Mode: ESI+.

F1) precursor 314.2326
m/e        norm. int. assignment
85.028     34         C4H5O2+
133.033    3
146.059    6
149.055    5
157.050    8          C7H9O4+
252.989    4
255.164    17
273.115    4
275.084    5
314.234    100        precursor
ID: Ion formula C17H32NO4+; adduct and structure open. Class: Fatty Acyls. Elutes at 300 s.

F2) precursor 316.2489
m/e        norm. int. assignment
85.029     32         C4H5O2+
86.031     1
144.103    2          C7H14NO2+
155.143    3          C10H19O+
257.176    8
258.180    1
316.249    100        precursor
ID: Level 3: CAR 10:0 | C17H33NO4 | [M+H]+. Elutes at 336 s.

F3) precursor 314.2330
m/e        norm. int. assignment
85.029     75         C4H5O2+
136.074    3
144.105    5
153.122    5
165.932    3
174.091    4
205.110    5
255.159    8          C14H23O4+
273.118    3
314.232    100        precursor
ID: Ion formula C17H32NO4+; adduct and structure open. Class: Fatty Acyls. Elutes at 320 s.

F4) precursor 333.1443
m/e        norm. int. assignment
211.088    11         C13H11N2O+
212.093    26
240.091    13
241.099    81
255.113    92         C15H15N2O2+
256.111    11         C16H16O3+•
283.109    82
301.118    100        C16H17N2O4+
302.125    17         C16H18N2O4+•
333.146    36         precursor
ID: C17H21N2O5+; most likely C17H20N2O5 as [M+H]+. No structure assigned. Elutes at 250 s.

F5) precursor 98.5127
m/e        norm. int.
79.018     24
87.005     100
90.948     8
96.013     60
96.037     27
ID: Not annotated. Elutes at 257 s.

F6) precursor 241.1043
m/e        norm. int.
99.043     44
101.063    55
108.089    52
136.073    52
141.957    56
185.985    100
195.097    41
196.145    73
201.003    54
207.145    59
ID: Unassigned. Elutes at 296 s.

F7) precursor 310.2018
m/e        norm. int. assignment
79.055     2
85.028     42         C4H5O2+
86.031     2
93.071     2          C7H9+
121.101    7          C9H13+
144.100    2
149.097    4          C10H13O+
167.108    1
251.129    13         C14H19O4+
310.202    100        precursor
ID: Ion formula C17H28NO4+; adduct and structure open. Class: Fatty Acyls. Elutes at 267 s.

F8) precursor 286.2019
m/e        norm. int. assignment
83.086     1
85.028     39         C4H5O2+
86.033     1
97.099     1
125.097    1
144.103    1
227.128    13         C12H19O4+
228.133    2
286.202    100        precursor
ID: Ion formula C15H28NO4+; adduct and structure open. Class: Fatty Acyls. Elutes at 230 s.

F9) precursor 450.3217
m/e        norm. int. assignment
158.082    5          C7H12NO3+ (*C(C)CCC(=O)NCC(=O)O)
175.148    5          C13H19+
215.180    5          C16H23+
339.270    12
340.271    5
414.301    100        C26H40NO3+
415.305    23
416.306    5
432.311    21         C26H42NO4+
433.313    6
ID: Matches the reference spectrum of Glycoursodeoxycholic acid. Formula C26H43NO5, ion [M+H]+, structure CC(CCC(=O)NCC(=O)O)C1CCC2C3C(O)CC4CC(O)CCC4(C)C3CCC12C. No standard was run, so an isomer is possible. Compound class: Lipids and lipid-like molecules / Steroids and steroid derivatives. Elutes at 371 s.

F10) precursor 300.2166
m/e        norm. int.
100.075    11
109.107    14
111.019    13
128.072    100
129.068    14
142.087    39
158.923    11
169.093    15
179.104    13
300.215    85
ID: No confident match or formula. Elutes at 301 s.

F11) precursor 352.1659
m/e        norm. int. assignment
120.081    100        C8H10N+ phenylalanine immonium
121.084    5
130.064    6
146.060    7          C9H8NO+
159.092    5          C10H11N2+ tryptophan immonium
175.088    5
188.070    48         C11H10NO2+ (*C(Cc1c[nH]c2ccccc12)C(=O)O)
205.098    68         C11H13N2O2+ (*NC(Cc1c[nH]c2ccccc12)C(=O)O)
206.102    8
352.166    72         precursor
ID: Putatively H-phe-trp-oh (C20H21N3O3, [M+H]+): NC(Cc1ccccc1)C(=O)NC(Cc1c[nH]c2ccccc12)C(=O)O. (Carboxylic acids and derivatives). Elutes at 203 s.

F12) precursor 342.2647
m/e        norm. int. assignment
81.071     2
85.028     34         C4H5O2+
144.101    2          C7H14NO2+
157.049    2          C7H9O4+
163.149    3
181.161    2
240.232    8          C15H30NO+
283.193    10
284.198    2
342.264    100        precursor
ID: Fragments are those of a acylcarnitine. Mass fits CAR 12:1, C19H35NO4, as [M+H]+. The chain is known only by its carbons and double bonds. Elutes at 360 s.

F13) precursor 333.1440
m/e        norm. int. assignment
174.092    40         C11H12NO+
227.118    34         C14H15N2O+
240.089    21         C14H12N2O2+•
241.094    58         C11H15NO5+•
255.114    100        C15H15N2O2+
283.109    53         C16H15N2O3+
301.121    95
302.126    33
315.136    21
333.146    58         precursor
ID: C17H21N2O5+; most likely C17H20N2O5 as [M+H]+. No structure assigned. Elutes at 249 s.

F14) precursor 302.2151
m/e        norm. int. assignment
81.070     30         C6H9+
95.086     35         C7H11+
109.102    33         C8H13+
119.086    14         C9H11+
133.101    25         C10H13+
165.165    96         C12H21+
189.164    55         C14H21+
207.174    100        C14H23O+
285.189    63         C16H29O2S+
302.216    25         precursor
ID: Ion formula C16H32NO2S+; adduct and structure open. Elutes at 375 s.

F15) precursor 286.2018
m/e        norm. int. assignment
85.028     54         C4H5O2+
86.032     2
97.102     2          C7H13+
144.103    2
227.127    13         C12H19O4+
286.202    100        precursor
ID: Ion formula C15H28NO4+; adduct and structure open. Class: Fatty Acyls. Elutes at 229 s.

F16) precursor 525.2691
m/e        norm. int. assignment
123.080    20         C8H11O+
156.103    12
174.139    12
245.138    15         C12H21O5+
252.187    13         C19H24+•
295.208    34
313.217    33         C21H29O2+
331.227    100        C21H31O3+
349.241    15
369.371    12
ID: Ion formula C27H41O10+; adduct and structure open. Elutes at 250 s.

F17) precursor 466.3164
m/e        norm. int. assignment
145.104    12
185.132    18
199.147    18
209.132    27         C16H17+
319.238    21
338.260    18         C24H34O+•
412.285    100        C26H38NO3+
413.294    33         C26H39NO3+•
430.294    40         C26H40NO4+
448.317    14
ID: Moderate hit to glycocholic acid, CC(CCC(=O)NCC(=O)O)C1CCC2C3C(O)CC4CC(O)CCC4(C)C3CC(O)C12C; C26H43NO6 as [M+H]+. The formula is firmer than the structure. (Lipids and lipid-like molecules / Steroids and steroid derivatives). Elutes at 327 s.

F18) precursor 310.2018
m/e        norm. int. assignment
79.053     2
85.029     59         C4H5O2+
86.031     3
107.049    4          C7H7O+
121.102    9          C9H13+
144.101    6
149.095    5          C10H13O+
221.120    2
251.129    14         C14H19O4+
310.201    100        precursor
ID: [M+H]+ of CAR 10:3, C17H27NO4 (rule-based lipid annotation). The chain is known only by its carbons and double bonds. Elutes at 268 s.

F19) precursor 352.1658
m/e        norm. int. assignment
118.065    4
120.081    100        C8H10N+ phenylalanine immonium
121.083    9
146.060    9          C9H8NO+
175.086    4          C10H11N2O+
188.072    46         C11H10NO2+ (*C(Cc1c[nH]c2ccccc12)C(=O)O)
189.073    5
205.098    70         C11H13N2O2+ (*NC(Cc1c[nH]c2ccccc12)C(=O)O)
206.100    6
352.165    70         precursor
ID: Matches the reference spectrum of H-phe-trp-oh. Formula C20H21N3O3, ion [M+H]+, structure O=C(O)C(Cc1c[nH]c2ccccc12)NC(=O)C(N)Cc1ccccc1. Stereochemistry is not determined. Compound class: Organic acids and derivatives > Carboxylic acids and derivatives. Elutes at 204 s.

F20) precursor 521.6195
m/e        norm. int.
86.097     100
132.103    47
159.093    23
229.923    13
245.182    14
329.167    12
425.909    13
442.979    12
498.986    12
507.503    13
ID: Unknown. Elutes at 207 s.

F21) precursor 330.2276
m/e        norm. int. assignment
85.028     32         C4H5O2+
137.056    14
157.048    12
157.089    12         C11H11N+•
175.074    15
248.894    12
253.140    28
254.130    12
307.065    12
330.230    100        precursor
ID: Lipid: CAR 10:1;O (C17H31NO5, [M+H]+). Only the carbons, unsaturation and extra oxygens of the chain are known. Elutes at 226 s.

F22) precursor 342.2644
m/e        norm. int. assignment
81.069     1
85.029     35         C4H5O2+
86.032     1
144.104    1
157.053    1
181.156    2
240.232    2          C15H30NO+
283.192    9          C16H27O4+
284.192    2
342.265    100        precursor
ID: Ion formula C19H36NO4+; adduct and structure open. Class: Fatty Acyls. Elutes at 361 s.

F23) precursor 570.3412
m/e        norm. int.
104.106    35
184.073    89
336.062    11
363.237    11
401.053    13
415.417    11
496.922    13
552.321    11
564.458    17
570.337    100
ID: Not annotated. Elutes at 267 s.

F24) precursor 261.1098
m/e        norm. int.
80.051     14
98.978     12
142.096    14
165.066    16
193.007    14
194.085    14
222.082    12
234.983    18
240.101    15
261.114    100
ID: Unknown. Elutes at 300 s.

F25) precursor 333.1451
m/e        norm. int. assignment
213.102    15         C13H13N2O+
226.074    26         C13H10N2O2+•
229.094    14         C10H15NO5+•
240.088    13         C11H14NO5+
241.098    57         C14H13N2O2+
255.112    16         C15H15N2O2+
283.109    100        C16H15N2O3+
284.113    20
301.117    40
302.121    26
ID: C17H21N2O5+; most likely C17H20N2O5 as [M+H]+. No structure assigned. Elutes at 245 s.

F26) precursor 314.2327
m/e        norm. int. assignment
85.029     35         C4H5O2+
86.030     2
97.065     1          C6H9O+
135.116    3
144.102    3          C7H14NO2+
153.128    2          C10H17O+
255.124    1
255.159    10         C14H23O4+
256.164    1
314.233    100        precursor
ID: [M+H]+ of CAR 10:1, C17H31NO4 (rule-based lipid annotation). Elutes at 307 s.

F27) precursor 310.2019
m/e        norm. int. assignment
79.058     4
81.070     4          C6H9+
85.028     48         C4H5O2+
87.034     3
93.069     5          C7H9+
105.070    4          C8H9+
121.101    4          C9H13+
144.102    3          C7H14NO2+
251.129    10
310.202    100        precursor
ID: Fragments are those of a acylcarnitine. Mass fits CAR 10:3, C17H27NO4, as [M+H]+. The chain is known only by its carbons and double bonds. Elutes at 251 s.

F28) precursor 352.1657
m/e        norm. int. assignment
120.081    100        C8H10N+ phenylalanine immonium
121.083    8
144.083    5
146.061    12         C9H8NO+
159.092    6          C10H11N2+ tryptophan immonium
188.071    78         C11H10NO2+ (*C(Cc1c[nH]c2ccccc12)C(=O)O)
205.097    74         C11H13N2O2+ (*NC(Cc1c[nH]c2ccccc12)C(=O)O)
206.102    8
306.165    5
352.166    81         precursor
ID: H-phe-trp-oh, C20H21N3O3, [M+H]+, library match (level 2). SMILES NC(Cc1ccccc1)C(=O)NC(Cc1c[nH]c2ccccc12)C(=O)O. (Carboxylic acids and derivatives). Elutes at 199 s.

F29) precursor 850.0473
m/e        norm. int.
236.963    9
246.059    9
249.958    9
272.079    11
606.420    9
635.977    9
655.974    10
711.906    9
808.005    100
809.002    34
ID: No annotation. Elutes at 218 s.

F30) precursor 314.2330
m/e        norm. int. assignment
85.028     36         C4H5O2+
86.033     2
135.118    2          C10H15+
143.098    1
144.103    3          C7H14NO2+
153.128    2          C10H17O+
255.160    11         C14H23O4+
256.167    1
312.210    1
314.234    100        precursor
ID: Fragments are those of a acylcarnitine. Mass fits CAR 10:1, C17H31NO4, as [M+H]+. Elutes at 310 s.

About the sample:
Sample origin: Homo sapiens
Instrument: maXis 4G
Preparation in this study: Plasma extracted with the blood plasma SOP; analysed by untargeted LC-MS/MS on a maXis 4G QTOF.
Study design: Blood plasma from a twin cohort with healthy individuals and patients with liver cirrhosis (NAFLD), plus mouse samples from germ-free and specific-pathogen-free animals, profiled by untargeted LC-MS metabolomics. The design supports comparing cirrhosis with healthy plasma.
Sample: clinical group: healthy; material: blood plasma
Data set: Nobel twin study blood plasma
Repository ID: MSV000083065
